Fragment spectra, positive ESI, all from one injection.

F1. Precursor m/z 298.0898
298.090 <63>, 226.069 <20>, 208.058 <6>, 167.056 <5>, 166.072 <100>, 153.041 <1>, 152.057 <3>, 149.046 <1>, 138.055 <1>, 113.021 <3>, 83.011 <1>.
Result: Ion formula C11H17NNaO7+; adduct and structure open. Another ion of the same compound would help confirm this. Estimated probability 0.98. Retention time: 5.7 min.
Peak assignments: 166.072 C5H12NO5+; 167.056 C5H11O6+; 208.058 C8H11NNaO4+ (C3H6O3 lost); 226.069 C8H13NNaO5+ (C3H4O2 lost); 298.090 C11H17NNaO7+ (precursor)

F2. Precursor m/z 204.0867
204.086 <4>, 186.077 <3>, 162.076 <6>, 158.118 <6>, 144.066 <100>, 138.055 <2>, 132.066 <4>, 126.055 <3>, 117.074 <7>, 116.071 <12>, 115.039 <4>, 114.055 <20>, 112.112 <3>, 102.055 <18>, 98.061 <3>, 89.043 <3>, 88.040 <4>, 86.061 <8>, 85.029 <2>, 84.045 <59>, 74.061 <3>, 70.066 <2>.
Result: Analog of N-acetyl-dl-glutamic acid (CC(=O)NC(CCC(=O)O)C(=O)O); mass difference +14.0157, +CH2. So [M+H]+ of C8H13NO5. Treat the relationship as a lead only. Retention time: 5.1 min.
Peak assignments: 70.066 C4H8N+; 84.045 C4H6NO+; 86.061 C4H8NO+; 88.040 C3H6NO2+; 98.061 C5H8NO+; 102.055 C4H8NO2+; 116.071 C5H10NO2+ (C3H4O3 lost); 126.055 C6H8NO2+ (C2H6O3 lost); 144.066 C6H10NO3+ (C2H4O2 lost); 162.076 C6H12NO4+ (C2H2O lost); 186.077 C8H12NO4+ (H2O lost); 204.086 C8H14NO5+ (precursor)

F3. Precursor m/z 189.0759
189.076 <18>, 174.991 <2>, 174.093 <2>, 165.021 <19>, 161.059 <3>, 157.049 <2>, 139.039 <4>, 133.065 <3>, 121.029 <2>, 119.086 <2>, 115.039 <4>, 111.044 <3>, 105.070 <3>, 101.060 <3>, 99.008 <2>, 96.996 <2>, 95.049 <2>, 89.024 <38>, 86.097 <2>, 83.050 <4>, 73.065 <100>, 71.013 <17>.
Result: Ion formula C8H13O5+; adduct and structure open. Estimated probability 0.99. Retention time: 6.8 min.
Peak assignments: 71.013 C3H3O2+; 73.065 C4H9O+; 89.024 C3H5O3+; 139.039 C7H7O3+ (CH6O2 lost); 189.076 C8H13O5+ (precursor)

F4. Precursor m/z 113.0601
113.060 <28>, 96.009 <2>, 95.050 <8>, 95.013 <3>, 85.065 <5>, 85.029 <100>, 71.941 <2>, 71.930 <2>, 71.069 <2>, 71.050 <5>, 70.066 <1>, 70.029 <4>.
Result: Ion formula C6H9O2+; adduct and structure open. Estimated probability 1.00. Retention time: 6.2 min.
Peak assignments: 71.050 C4H7O+ (C2H2O lost); 85.029 C4H5O2+ (C2H4 lost); 85.065 C5H9O+ (CO lost); 95.050 C6H7O+ (H2O lost); 113.060 C6H9O2+ (precursor)

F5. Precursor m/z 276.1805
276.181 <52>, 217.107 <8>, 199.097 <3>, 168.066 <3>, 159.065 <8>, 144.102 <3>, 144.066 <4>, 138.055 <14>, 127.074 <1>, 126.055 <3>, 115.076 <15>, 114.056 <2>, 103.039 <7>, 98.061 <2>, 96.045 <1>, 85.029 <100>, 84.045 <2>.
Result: Fragments are those of a acylcarnitine. Mass fits CAR 6:0;O, C13H25NO5, as [M+H]+. Retention time: 4.9 min.
Peak assignments: 85.029 C4H5O2+; 103.039 C4H7O3+; 115.076 C6H11O2+; 138.055 C7H8NO2+; 144.066 C6H10NO3+; 159.065 C7H11O4+; 217.107 C10H17O5+ (C3H9N lost); 276.181 C13H26NO5+ (precursor)

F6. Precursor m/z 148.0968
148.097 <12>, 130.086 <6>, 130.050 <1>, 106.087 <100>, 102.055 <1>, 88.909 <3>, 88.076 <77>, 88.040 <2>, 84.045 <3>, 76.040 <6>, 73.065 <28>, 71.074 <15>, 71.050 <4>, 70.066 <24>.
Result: Ion formula C6H14NO3+; adduct and structure open. Estimated probability 1.00. Retention time: 4.1 min.
Peak assignments: 70.066 C4H8N+ (C2H6O3 lost); 71.050 C4H7O+ (C2H7NO2 lost); 73.065 C4H9O+ (C2H5NO2 lost); 76.040 C2H6NO2+ (C4H8O lost); 88.076 C4H10NO+ (C2H4O2 lost); 106.087 C4H12NO2+ (C2H2O lost); 130.086 C6H12NO2+ (H2O lost); 148.097 C6H14NO3+ (precursor)

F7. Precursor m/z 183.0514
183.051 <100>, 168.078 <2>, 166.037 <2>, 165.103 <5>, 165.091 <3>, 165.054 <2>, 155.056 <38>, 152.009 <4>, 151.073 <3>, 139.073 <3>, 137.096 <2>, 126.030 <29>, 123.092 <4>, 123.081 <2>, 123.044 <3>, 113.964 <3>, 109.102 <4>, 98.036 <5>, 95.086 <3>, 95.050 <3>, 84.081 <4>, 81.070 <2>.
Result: Likely formula C6H6N4O3 ([M+H]+, ion C6H7N4O3+). Estimated probability 0.96. Retention time: 5.0 min.
Peak assignments: 98.036 C3H4N3O+ (C3H3NO2 lost); 126.030 C4H4N3O2+ (C2H3NO lost); 155.056 C5H7N4O2+ (CO lost); 183.051 C6H7N4O3+ (precursor)
Chance of each structure for C6H6N4O3 [M+H]+: 1-methyluric acid, Cn1c(=O)[nH]c2[nH]c(=O)[nH]c2c1=O: 0.44; CN1C(=O)NC(=N)C(=NC=O)C1=O: 0.10; something else: 0.46

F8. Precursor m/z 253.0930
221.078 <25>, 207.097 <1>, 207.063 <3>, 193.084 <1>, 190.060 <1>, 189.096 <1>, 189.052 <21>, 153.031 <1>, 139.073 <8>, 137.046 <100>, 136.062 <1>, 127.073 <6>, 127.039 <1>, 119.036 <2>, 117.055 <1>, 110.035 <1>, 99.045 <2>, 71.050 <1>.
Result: Likely formula C10H12N4O4 ([M+H]+, ion C10H13N4O4+). Estimated probability 1.00. Retention time: 4.0 min.
Peak assignments: 137.046 C5H5N4O+

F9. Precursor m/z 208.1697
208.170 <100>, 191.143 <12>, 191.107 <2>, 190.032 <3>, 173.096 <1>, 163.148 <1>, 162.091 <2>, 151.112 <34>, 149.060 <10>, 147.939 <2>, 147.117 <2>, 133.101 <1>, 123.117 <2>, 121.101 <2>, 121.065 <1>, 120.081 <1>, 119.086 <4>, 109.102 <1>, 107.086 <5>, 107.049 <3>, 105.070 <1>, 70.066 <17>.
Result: Likely formula C13H21NO ([M+H]+, ion C13H22NO+). Estimated probability 0.75. Retention time: 4.8 min.
Peak assignments: 70.066 C4H8N+; 107.049 C7H7O+; 107.086 C8H11+; 119.086 C9H11+ (C4H11NO lost); 121.065 C8H9O+ (C5H13N lost); 121.101 C9H13+ (C4H9NO lost); 123.117 C9H15+ (C4H7NO lost); 147.117 C11H15+ (C2H7NO lost); 151.112 C10H15O+ (C3H7N lost); 163.148 C12H19+ (CH3NO lost); 191.143 C13H19O+ (NH3 lost); 208.170 C13H22NO+ (precursor)

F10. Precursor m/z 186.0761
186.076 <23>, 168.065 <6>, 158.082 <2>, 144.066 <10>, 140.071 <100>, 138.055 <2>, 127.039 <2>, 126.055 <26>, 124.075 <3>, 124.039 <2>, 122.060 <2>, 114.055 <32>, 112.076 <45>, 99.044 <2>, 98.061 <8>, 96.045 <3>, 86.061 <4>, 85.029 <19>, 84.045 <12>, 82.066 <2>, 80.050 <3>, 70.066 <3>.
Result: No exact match. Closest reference: Monomethyl glutaric acid, COC(=O)CCCC(=O)O ([M+H-H2O]+ 129.0546), shifted by +57.0215 (+C2H3NO). Ion formula C8H12NO4+. The scaffold is a hypothesis. Retention time: 4.7 min.
Peak assignments: 85.029 C4H5O2+; 99.044 C5H7O2+ (C3H5NO2 lost); 112.076 C6H10NO+ (C2H2O3 lost); 114.055 C5H8NO2+ (C3H4O2 lost); 122.060 C7H8NO+ (CH2O2 + H2O lost); 124.075 C7H10NO+ (CH2O3 lost); 126.055 C6H8NO2+ (C2H4O2 lost); 138.055 C7H8NO2+ (CH4O2 lost); 140.071 C7H10NO2+ (CH2O2 lost); 168.065 C8H10NO3+ (H2O lost); 186.076 C8H12NO4+ (precursor)

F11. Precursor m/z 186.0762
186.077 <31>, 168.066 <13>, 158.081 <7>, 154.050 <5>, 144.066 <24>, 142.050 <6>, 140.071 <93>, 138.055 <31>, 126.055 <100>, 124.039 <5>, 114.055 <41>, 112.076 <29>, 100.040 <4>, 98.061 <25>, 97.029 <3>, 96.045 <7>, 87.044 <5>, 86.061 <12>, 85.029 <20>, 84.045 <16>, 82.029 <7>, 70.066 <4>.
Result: Level 3: related to the [M+H]+ ion of a known compound, CC(=O)OCC(NC(C)C(=O)O)C(=O)O, with -H2O2 (-34.0055 Da). That gives C8H11NO4 ([M+H]+). The formula is firmer than the structure. Retention time: 3.9 min.
Peak assignments: 70.066 C4H8N+; 84.045 C4H6NO+; 86.061 C4H8NO+; 97.029 C5H5O2+ (C3H7NO2 lost); 98.061 C5H8NO+ (C3H4O3 lost); 114.055 C5H8NO2+ (C3H4O2 lost); 126.055 C6H8NO2+ (C2H4O2 lost); 140.071 C7H10NO2+ (CH2O2 lost); 142.050 C6H8NO3+ (C2H4O lost); 144.066 C6H10NO3+ (C2H2O lost); 168.066 C8H10NO3+ (H2O lost); 186.077 C8H12NO4+ (precursor)

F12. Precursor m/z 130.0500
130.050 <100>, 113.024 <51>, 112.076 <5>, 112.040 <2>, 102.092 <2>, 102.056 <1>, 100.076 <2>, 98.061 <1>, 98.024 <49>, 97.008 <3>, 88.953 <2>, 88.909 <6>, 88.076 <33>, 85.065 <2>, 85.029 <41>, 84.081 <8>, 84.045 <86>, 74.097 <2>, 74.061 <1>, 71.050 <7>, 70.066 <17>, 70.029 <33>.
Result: Ion formula C5H8NO3+; adduct and structure open. Estimated probability 0.99. Retention time: 4.8 min.
Peak assignments: 70.029 C3H4NO+ (C2H4O2 lost); 71.050 C4H7O+ (CHNO2 lost); 84.045 C4H6NO+ (CH2O2 lost); 85.029 C4H5O2+ (CH3NO lost); 98.024 C4H4NO2+ (CH4O lost); 113.024 C5H5O3+ (NH3 lost); 130.050 C5H8NO3+ (precursor)

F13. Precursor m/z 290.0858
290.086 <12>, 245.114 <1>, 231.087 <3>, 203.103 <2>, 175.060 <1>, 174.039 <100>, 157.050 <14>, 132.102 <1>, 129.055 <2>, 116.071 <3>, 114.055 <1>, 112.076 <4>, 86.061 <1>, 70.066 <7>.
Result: Likely formula C10H13N5O4 ([M+Na]+, ion C10H13N5NaO4+). Estimated probability 0.97. Retention time: 4.2 min.
Peak assignments: 70.066 C4H8N+; 174.039 C5H5N5NaO+; 290.086 C10H13N5NaO4+ (precursor)
Chance of each structure for C10H13N5O4 [M+Na]+: 2'-Deoxyguanosine, N=c1nc(O)c2ncn(C3CC(O)C(CO)O3)c2[nH]1: 0.22; something else: 0.78

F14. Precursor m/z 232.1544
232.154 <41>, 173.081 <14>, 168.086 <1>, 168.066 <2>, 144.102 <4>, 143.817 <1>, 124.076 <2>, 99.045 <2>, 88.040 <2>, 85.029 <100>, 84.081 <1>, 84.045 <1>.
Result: acylcarnitine; CAR 4:0; C11H21NO4; [M+H]+. Retention time: 4.2 min.
Peak assignments: 85.029 C4H5O2+; 144.102 C7H14NO2+ (C4H8O2 lost); 173.081 C8H13O4+ (C3H9N lost); 232.154 C11H22NO4+ (precursor)

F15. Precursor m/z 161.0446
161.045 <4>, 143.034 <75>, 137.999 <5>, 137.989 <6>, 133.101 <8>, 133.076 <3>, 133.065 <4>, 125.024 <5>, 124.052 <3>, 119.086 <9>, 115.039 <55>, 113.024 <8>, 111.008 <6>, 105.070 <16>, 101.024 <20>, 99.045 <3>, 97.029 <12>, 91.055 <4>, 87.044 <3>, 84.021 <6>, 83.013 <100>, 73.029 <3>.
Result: Ion formula C6H9O5+; adduct and structure open. Estimated probability 1.00. Retention time: 5.4 min.
Peak assignments: 83.013 C4H3O2+ (C2H6O3 lost); 97.029 C5H5O2+ (CH2O2 + H2O lost); 101.024 C4H5O3+ (C2H4O2 lost); 111.008 C5H3O3+ (CH6O2 lost); 113.024 C5H5O3+ (CH4O2 lost); 115.039 C5H7O3+ (CH2O2 lost); 125.024 C6H5O3+ (2 H2O lost); 143.034 C6H7O4+ (H2O lost); 161.045 C6H9O5+ (precursor)

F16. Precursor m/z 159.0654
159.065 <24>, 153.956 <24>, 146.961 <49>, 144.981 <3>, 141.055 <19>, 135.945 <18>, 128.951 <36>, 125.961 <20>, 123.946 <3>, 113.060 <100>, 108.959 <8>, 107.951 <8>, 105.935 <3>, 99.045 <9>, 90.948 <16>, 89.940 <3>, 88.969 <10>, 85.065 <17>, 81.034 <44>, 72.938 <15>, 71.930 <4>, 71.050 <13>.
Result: Likely formula C7H10O4 ([M+H]+, ion C7H11O4+). Estimated probability 0.95. Retention time: 6.4 min.
Peak assignments: 71.050 C4H7O+ (C3H4O3 lost); 81.034 C5H5O+ (C2H6O3 lost); 85.065 C5H9O+ (C2H2O3 lost); 99.045 C5H7O2+ (C2H4O2 lost); 113.060 C6H9O2+ (CH2O2 lost); 141.055 C7H9O3+ (H2O lost); 159.065 C7H11O4+ (precursor)
Chance of each structure for C7H10O4 [M+H]+: 3-hydroxy-4-methoxy-2-methyl-2,3-dihydropyran-6-one, COC1=CC(=O)OC(C)C1O: 0.22; COC1=CC(=O)C(O)CC1O (in silico): 0.05; something else: 0.73

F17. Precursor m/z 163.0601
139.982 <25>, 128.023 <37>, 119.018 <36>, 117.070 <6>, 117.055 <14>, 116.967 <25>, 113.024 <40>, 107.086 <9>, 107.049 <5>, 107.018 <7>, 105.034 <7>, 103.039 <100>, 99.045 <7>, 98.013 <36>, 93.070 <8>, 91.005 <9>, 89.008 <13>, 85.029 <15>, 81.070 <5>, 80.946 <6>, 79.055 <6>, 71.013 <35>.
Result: Ion formula C6H11O5+; adduct and structure open. Estimated probability 1.00. Retention time: 6.5 min.
Peak assignments: 71.013 C3H3O2+ (C3H8O3 lost); 85.029 C4H5O2+ (C2H6O3 lost); 99.045 C5H7O2+ (CH2O2 + H2O lost); 103.039 C4H7O3+ (C2H4O2 lost); 113.024 C5H5O3+ (CH6O2 lost); 117.055 C5H9O3+ (CH2O2 lost)

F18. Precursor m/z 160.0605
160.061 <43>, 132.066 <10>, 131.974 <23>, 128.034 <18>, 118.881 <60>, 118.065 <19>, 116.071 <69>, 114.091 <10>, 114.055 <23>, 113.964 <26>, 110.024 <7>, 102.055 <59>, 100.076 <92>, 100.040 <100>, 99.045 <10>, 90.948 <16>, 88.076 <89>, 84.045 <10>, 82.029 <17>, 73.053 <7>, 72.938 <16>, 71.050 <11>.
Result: Likely formula C6H9NO4 ([M+H]+, ion C6H10NO4+). Estimated probability 0.83. Retention time: 5.8 min.
Peak assignments: 71.050 C4H7O+ (C2H3NO3 lost); 82.029 C4H4NO+ (C2H6O3 lost); 84.045 C4H6NO+ (C2H4O3 lost); 88.076 C4H10NO+ (C2O3 lost); 99.045 C5H7O2+ (CH3NO2 lost); 100.040 C4H6NO2+ (C2H4O2 lost); 102.055 C4H8NO2+ (C2H2O2 lost); 110.024 C5H4NO2+ (CH6O2 lost); 114.055 C5H8NO2+ (CH2O2 lost); 116.071 C5H10NO2+ (CO2 lost); 128.034 C5H6NO3+ (CH4O lost); 132.066 C5H10NO3+ (CO lost); 160.061 C6H10NO4+ (precursor)

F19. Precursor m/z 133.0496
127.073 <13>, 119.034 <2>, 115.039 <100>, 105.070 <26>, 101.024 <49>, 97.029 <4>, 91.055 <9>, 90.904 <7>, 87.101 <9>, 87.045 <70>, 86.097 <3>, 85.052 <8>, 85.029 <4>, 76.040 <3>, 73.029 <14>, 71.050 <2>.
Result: Likely formula C5H8O4 ([M+H]+, ion C5H9O4+). Estimated probability 0.98. Retention time: 5.5 min.
Peak assignments: 73.029 C3H5O2+ (C2H4O2 lost); 85.029 C4H5O2+ (CH4O2 lost); 87.045 C4H7O2+ (CH2O2 lost); 97.029 C5H5O2+ (2 H2O lost); 101.024 C4H5O3+ (CH4O lost); 115.039 C5H7O3+ (H2O lost)
Chance of each structure for C5H8O4 [M+H]+: 4-Methoxy-4-oxobutanoic acid, COC(=O)CCC(=O)O: 0.18; Glutaric acid, O=C(O)CCCC(=O)O: 0.04; something else: 0.78

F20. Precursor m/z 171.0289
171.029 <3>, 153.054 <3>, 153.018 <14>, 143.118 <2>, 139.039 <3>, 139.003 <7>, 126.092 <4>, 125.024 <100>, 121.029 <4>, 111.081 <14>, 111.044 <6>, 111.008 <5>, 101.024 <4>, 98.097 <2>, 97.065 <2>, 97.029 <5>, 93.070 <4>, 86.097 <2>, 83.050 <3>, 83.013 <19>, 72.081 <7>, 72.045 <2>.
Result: Ion formula C7H7O5+; adduct and structure open. Estimated probability 1.00. Retention time: 6.9 min.
Peak assignments: 83.013 C4H3O2+ (C3H4O3 lost); 97.029 C5H5O2+ (C2H2O3 lost); 111.008 C5H3O3+ (C2H4O2 lost); 125.024 C6H5O3+ (CH2O2 lost); 153.018 C7H5O4+ (H2O lost); 171.029 C7H7O5+ (precursor)

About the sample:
Study organism: Streptomyces
Acquired on: Q Exactive
Extract: methanol
Data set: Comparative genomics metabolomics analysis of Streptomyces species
